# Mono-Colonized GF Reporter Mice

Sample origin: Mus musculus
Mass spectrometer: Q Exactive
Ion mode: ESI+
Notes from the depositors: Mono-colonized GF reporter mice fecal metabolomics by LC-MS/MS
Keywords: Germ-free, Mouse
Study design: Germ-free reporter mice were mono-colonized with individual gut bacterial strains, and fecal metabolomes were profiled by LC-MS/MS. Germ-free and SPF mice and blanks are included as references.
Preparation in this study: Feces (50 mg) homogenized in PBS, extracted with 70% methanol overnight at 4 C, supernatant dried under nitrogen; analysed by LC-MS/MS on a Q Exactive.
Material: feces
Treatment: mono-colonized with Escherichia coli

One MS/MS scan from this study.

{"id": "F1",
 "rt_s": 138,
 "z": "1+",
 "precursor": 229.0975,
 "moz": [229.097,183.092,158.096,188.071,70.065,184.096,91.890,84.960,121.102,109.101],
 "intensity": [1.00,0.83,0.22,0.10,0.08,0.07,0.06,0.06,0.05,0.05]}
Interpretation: Ion formula C13H13N2O2+; adduct and structure open. (p = 0.99).
Assigned peaks: 229.097: precursor | 188.071: C11H10NO2+ (C2H3N lost) | 183.092: C12H11N2+ (CH2O2 lost) | 158.096: C11H12N+ (C2HNO2 lost) | 70.065: C4H8N+
Possible structures for C13H12N2O2 [M+H]+ (probability): CC1=NC(C(=O)O)Cc2c1[nH]c1ccccc21: 16% | 1,4,10,10a-tetrahydrophenazine-1-carboxylic acid, O=C(O)C1C=CCC2=Nc3ccccc3NC21: 4% | none of these: 80%
